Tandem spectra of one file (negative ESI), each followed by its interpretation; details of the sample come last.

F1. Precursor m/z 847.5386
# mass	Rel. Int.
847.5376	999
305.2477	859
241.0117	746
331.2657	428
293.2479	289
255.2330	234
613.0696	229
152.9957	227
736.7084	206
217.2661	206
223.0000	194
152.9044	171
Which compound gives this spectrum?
Level 3: PI 16:0_19:2 | C44H81O13P | [M-H]-. Chain lengths come from the fragments; sn-positions and double-bond positions are open.
Peak formulas, by exact mass: 847.5376 precursor; 331.2657 C22H35O2-; 305.2477 C20H33O2-; 293.2479 C19H33O2-; 255.2330 C16H31O2-; 241.0117 C6H10O8P-; 152.9957 C3H6O5P-

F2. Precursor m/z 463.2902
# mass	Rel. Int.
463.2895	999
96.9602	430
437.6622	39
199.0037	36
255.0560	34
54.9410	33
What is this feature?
Ion C27H43O4S-, likely [M-H]- of C27H44O4S; structure open. Class: Steroids and steroid derivatives.
Candidates for C27H44O4S [M-H]-, with the chance of each: Vitamin D3 sulfoconjugate, C=C1CCC(OS(=O)(=O)O)CC1=CC=C1CCCC2(C)C1CCC2C(C)CCCC(C)C, p=0.30; cholesta-5,7-dien-3beta-ol 3-sulfate, CC(C)CCCC(C)C1CCC2C3=CC=C4CC(OS(=O)(=O)O)CCC4(C)C3CCC21C, p=0.16; CC(C)CCCC(C)C1CCC2C3=C(CCC21C)C1(C)CCC(OS(=O)(=O)O)CC1C=C3, p=0.06; CC(C)=CCCC(C)C1CCC2C3CC=C4CC(OS(=O)(=O)O)CCC4(C)C3CCC12C, p=0.06; other, p=0.42
Peak formulas, by exact mass: 463.2895 precursor; 96.9602 HO4S-

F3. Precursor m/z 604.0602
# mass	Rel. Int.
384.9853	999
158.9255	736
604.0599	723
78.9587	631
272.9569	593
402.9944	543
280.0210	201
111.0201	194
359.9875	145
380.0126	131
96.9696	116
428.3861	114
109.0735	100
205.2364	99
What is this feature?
Ion C17H24N3O17P2-, likely [M-H]- of C17H25N3O17P2; structure open. Class: Pyrimidine nucleotides.
Candidates for C17H25N3O17P2 [M-H]-, with the chance of each: CC(=O)NC1C(OP(=O)(O)OP(=O)(O)OCC2OC(n3ccc(=O)[nH]c3=O)C(O)C2O)OC(CO)C(=O)C1O (in silico), p=0.20; other, p=0.80
Peak formulas, by exact mass: 604.0599 precursor; 402.9944 C9H13N2O12P2-; 384.9853 C9H11N2O11P2-; 359.9875 C10H7N3O10P-; 111.0201 C4H3N2O2-; 96.9696 H2O4P-; 78.9587 O3P-

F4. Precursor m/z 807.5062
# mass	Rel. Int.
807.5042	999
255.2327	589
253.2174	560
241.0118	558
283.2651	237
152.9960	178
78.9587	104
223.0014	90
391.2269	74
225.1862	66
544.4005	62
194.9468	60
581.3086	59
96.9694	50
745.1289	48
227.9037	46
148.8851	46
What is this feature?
PI 16:0_16:1, C41H77O13P, [M-H]-; phosphatidylinositol by its class-specific fragments. Chain lengths come from the fragments; sn-positions and double-bond positions are open.
Peak formulas, by exact mass: 807.5042 precursor; 581.3086 C27H50O11P-; 283.2651 C18H35O2-; 255.2327 C16H31O2-; 253.2174 C16H29O2-; 241.0118 C6H10O8P-; 225.1862 C14H25O2-; 223.0014 C6H8O7P-; 152.9960 C3H6O5P-; 96.9694 H2O4P-; 78.9587 O3P-

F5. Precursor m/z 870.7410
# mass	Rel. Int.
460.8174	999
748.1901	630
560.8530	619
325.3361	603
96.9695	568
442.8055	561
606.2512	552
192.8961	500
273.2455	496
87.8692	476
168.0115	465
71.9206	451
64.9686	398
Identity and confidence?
No confident match or formula.

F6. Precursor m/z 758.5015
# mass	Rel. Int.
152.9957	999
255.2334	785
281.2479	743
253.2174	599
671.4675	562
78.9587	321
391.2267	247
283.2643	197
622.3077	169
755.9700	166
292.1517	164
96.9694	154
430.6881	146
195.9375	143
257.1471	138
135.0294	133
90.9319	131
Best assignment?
Lipid: PS 16:1_18:1 (C40H74NO10P, [M-H]-).
Peak formulas, by exact mass: 671.4675 C37H68O8P- (C3H5NO2 lost); 283.2643 C18H35O2-; 281.2479 C18H33O2-; 255.2334 C16H31O2-; 253.2174 C16H29O2-; 152.9957 C3H6O5P-; 135.0294 C4H7O5-; 96.9694 H2O4P-; 78.9587 O3P-

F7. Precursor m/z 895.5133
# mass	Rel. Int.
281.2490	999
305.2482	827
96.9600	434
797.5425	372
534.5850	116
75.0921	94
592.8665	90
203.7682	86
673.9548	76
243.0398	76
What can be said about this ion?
Ion formula C45H81ClO13P-; adduct and structure open. Class: Glycerophospholipids. This ion alone may not settle the call.
Peak formulas, by exact mass: 305.2482 C20H33O2-; 281.2490 C18H33O2-

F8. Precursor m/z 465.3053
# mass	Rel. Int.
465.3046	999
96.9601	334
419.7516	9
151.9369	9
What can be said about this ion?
Ion C27H45O4S-, likely [M-H]- of C27H46O4S; structure open. Class: Steroids and steroid derivatives.
Candidates for C27H46O4S [M-H]-, with the chance of each: cholesterol sulfate, CC(C)CCCC(C)C1CCC2C3CC=C4CC(OS(=O)(=O)O)CCC4(C)C3CCC12C, p=0.38; CC(CCC(C)(C)C)C1CCC2C3CC=C4CC(OS(=O)(=O)O)CCC4(C)C3CCC12C, p=0.10; CC(C)CCCC(C)C1CCC2C3CC=C4C(OS(=O)(=O)O)CCCC4(C)C3CCC12C, p=0.08; CC(C)CCCC(C)C1CCC2C3CC=C4CCCC(OS(=O)(=O)O)C4(C)C3CCC12C, p=0.08; CC(C)CCCC(C)C1CC2C3CC=C4CC(OS(=O)(=O)O)CCC4(C)C3CCC2(C)C1, p=0.07; other, p=0.29
Peak formulas, by exact mass: 465.3046 precursor; 96.9601 HO4S-

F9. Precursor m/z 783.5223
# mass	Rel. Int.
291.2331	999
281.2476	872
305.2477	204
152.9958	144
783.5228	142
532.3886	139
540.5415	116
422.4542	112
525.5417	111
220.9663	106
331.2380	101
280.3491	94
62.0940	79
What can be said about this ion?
Level 3: PG 18:1_19:3 | C43H77O10P | [M-H]-. Double-bond positions are not determined.
Peak formulas, by exact mass: 783.5228 precursor; 525.5417 C38H69-; 305.2477 C20H33O2-; 291.2331 C19H31O2-; 281.2476 C18H33O2-; 152.9958 C3H6O5P-

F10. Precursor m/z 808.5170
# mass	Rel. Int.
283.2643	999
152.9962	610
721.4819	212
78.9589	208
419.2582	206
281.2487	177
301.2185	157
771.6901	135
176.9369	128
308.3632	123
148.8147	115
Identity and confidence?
[M-H]- of PS 18:0_20:5, C44H76NO10P (rule-based lipid annotation). Double-bond positions are not determined.
Peak formulas, by exact mass: 721.4819 C41H70O8P- (C3H5NO2 lost); 301.2185 C20H29O2-; 283.2643 C18H35O2-; 281.2487 C18H33O2-; 152.9962 C3H6O5P-; 78.9589 O3P-

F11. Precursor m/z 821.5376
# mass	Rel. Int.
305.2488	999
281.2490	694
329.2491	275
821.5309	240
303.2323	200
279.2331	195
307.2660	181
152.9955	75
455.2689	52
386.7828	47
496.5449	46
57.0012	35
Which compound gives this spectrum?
[M-H]- of PG 20:3_20:3, C46H79O10P (rule-based lipid annotation). Chain lengths come from the fragments; sn-positions and double-bond positions are open.
Peak formulas, by exact mass: 821.5309 precursor; 329.2491 C22H33O2-; 305.2488 C20H33O2-; 303.2323 C20H31O2-; 281.2490 C18H33O2-; 279.2331 C18H31O2-; 152.9955 C3H6O5P-

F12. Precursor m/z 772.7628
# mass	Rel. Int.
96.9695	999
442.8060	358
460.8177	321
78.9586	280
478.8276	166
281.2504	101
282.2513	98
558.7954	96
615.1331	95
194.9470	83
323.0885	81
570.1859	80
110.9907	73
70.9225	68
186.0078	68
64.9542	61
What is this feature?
No confident match or formula.

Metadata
Species: Homo sapiens
Instrument: Thermo Q Exactive Orbitrap
Extract: butanol-methanol (1:1)
Method: negative polarity, reversed-phase C18
Material: LNCaP AI cells
Strain: LNCaP AI
Sample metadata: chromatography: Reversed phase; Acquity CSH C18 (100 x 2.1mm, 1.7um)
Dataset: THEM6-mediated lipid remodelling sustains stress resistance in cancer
